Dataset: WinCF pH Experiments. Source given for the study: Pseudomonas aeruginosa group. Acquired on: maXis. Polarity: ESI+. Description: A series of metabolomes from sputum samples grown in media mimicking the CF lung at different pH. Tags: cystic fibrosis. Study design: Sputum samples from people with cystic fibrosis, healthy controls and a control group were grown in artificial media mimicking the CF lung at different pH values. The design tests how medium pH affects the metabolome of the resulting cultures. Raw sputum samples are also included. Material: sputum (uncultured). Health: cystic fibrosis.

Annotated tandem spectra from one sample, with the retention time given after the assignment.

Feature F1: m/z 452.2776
Peak: 77.0377, Intensity: 12 (C6H5+)
Peak: 81.0680, Intensity: 10
Peak: 81.0832, Intensity: 13
Peak: 83.0852, Intensity: 12 (C6H11+)
Peak: 93.0722, Intensity: 12
Peak: 98.9856, Intensity: 10
Peak: 103.0541, Intensity: 10 (C8H7+)
Peak: 121.0289, Intensity: 12 (C7H5O2+)
Peak: 135.1182, Intensity: 11
Peak: 139.1046, Intensity: 10
Peak: 155.0101, Intensity: 13 (C3H8O5P+)
Peak: 178.1729, Intensity: 12
Peak: 203.9335, Intensity: 12
Peak: 237.2237, Intensity: 10
Peak: 238.9655, Intensity: 10
Peak: 255.0718, Intensity: 10
Peak: 280.2626, Intensity: 27 (C18H34NO+)
Peak: 311.2589, Intensity: 100 (C19H35O3+)
Peak: 312.2639, Intensity: 21
Peak: 313.2717, Intensity: 55 (C19H37O3+)
Peak: 326.2123, Intensity: 11
Peak: 431.1357, Intensity: 10
-> Level 3: LPE 16:1 | C21H42NO7P | [M+H]+. Double-bond position and branching are not determined. Eluted at 6.3 min.

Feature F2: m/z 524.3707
Peak: 98.9828, Intensity: 14
Peak: 104.1082, Intensity: 13
Peak: 107.0503, Intensity: 9
Peak: 135.1170, Intensity: 9 (C10H15+)
Peak: 154.0199, Intensity: 10
Peak: 184.0746, Intensity: 100 (C12H10NO+)
Peak: 185.0760, Intensity: 14
Peak: 205.1187, Intensity: 9
Peak: 224.1542, Intensity: 10
Peak: 265.2604, Intensity: 10
Peak: 277.2156, Intensity: 10 (C18H29O2+)
Peak: 279.7998, Intensity: 10
Peak: 282.2809, Intensity: 11
Peak: 284.6956, Intensity: 11
Peak: 307.1962, Intensity: 11
Peak: 318.3150, Intensity: 10
Peak: 341.3112, Intensity: 11
Peak: 353.3034, Intensity: 46 (C22H41O3+)
Peak: 354.3148, Intensity: 13 (C25H40N+)
Peak: 507.3691, Intensity: 10
Peak: 522.5986, Intensity: 12
Peak: 524.3752, Intensity: 11 (precursor)
-> LPC 18:0, C26H54NO7P, [M+H]+; lysophosphatidylcholine by its class-specific fragments. The spectrum gives chain length, not branching or attachment site. Eluted at 7.6 min.

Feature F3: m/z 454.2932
Peak: 86.0896, Intensity: 11
Peak: 95.1045, Intensity: 16
Peak: 131.0490, Intensity: 23 (C9H7O+)
Peak: 141.1304, Intensity: 13
Peak: 159.0512, Intensity: 11
Peak: 209.1354, Intensity: 12
Peak: 229.0954, Intensity: 25
Peak: 230.1100, Intensity: 12
Peak: 255.0836, Intensity: 14
Peak: 255.1097, Intensity: 14
Peak: 259.0459, Intensity: 14
Peak: 269.2871, Intensity: 11
Peak: 282.2776, Intensity: 24 (C18H36NO+)
Peak: 313.2735, Intensity: 100 (C19H37O3+)
Peak: 314.2765, Intensity: 29
Peak: 323.1104, Intensity: 12
Peak: 346.0613, Intensity: 11
Peak: 413.1158, Intensity: 13
Peak: 425.0922, Intensity: 14
Peak: 431.1198, Intensity: 14
Peak: 432.0953, Intensity: 13
Peak: 435.1177, Intensity: 23
-> Lipid: LPE 16:0 (C21H44NO7P, [M+H]+). Eluted at 6.4 min.

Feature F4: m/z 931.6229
Peak: 129.1019, Intensity: 16 (C6H13N2O+)
Peak: 150.0617, Intensity: 14
Peak: 173.1278, Intensity: 19 (C8H17N2O2+)
Peak: 187.1045, Intensity: 17
Peak: 221.0788, Intensity: 17
Peak: 251.1502, Intensity: 15 (C11H23O6+)
Peak: 309.1052, Intensity: 15
Peak: 337.2633, Intensity: 14 (C23H33N2+)
Peak: 340.6872, Intensity: 18
Peak: 412.2844, Intensity: 55 (C26H38NO3+)
Peak: 413.2810, Intensity: 20
Peak: 427.1782, Intensity: 20
Peak: 430.2974, Intensity: 54
Peak: 431.2986, Intensity: 33 (C23H43O7+)
Peak: 448.3071, Intensity: 43 (C26H42NO5+)
Peak: 449.3086, Intensity: 42 (C23H45O8+)
Peak: 450.4179, Intensity: 15
Peak: 466.3175, Intensity: 100 (C26H44NO6+)
Peak: 467.3231, Intensity: 22
Peak: 483.2956, Intensity: 21 (C26H43O8+)
Peak: 522.2666, Intensity: 14
Peak: 816.5792, Intensity: 14
-> The ion is C52H87N2O12+. Likely class: Steroids and steroid derivatives. Confidence 1.00. Eluted at 5.1 min.

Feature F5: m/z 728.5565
Peak: 109.1034, Intensity: 16
Peak: 121.1031, Intensity: 20
Peak: 123.1198, Intensity: 12
Peak: 135.1209, Intensity: 15
Peak: 184.0762, Intensity: 35 (C12H10NO+)
Peak: 221.2238, Intensity: 9
Peak: 267.2817, Intensity: 9
Peak: 307.2967, Intensity: 11
Peak: 337.2749, Intensity: 56 (C21H37O3+)
Peak: 338.2804, Intensity: 21
Peak: 339.2892, Intensity: 100 (C21H39O3+)
Peak: 340.2953, Intensity: 24
Peak: 361.2629, Intensity: 9
Peak: 363.2884, Intensity: 20 (C23H39O3+)
Peak: 364.2879, Intensity: 11
Peak: 388.2503, Intensity: 15 (C23H34NO4+)
Peak: 389.2498, Intensity: 16
Peak: 390.2768, Intensity: 20
Peak: 392.2943, Intensity: 39
Peak: 587.5469, Intensity: 11
Peak: 589.5544, Intensity: 9 (C39H73O3+)
Peak: 682.4766, Intensity: 9
-> The ion is C41H79NO7P+. Likely class: Glycerophospholipids. Confidence 0.98. Eluted at 8.2 min.
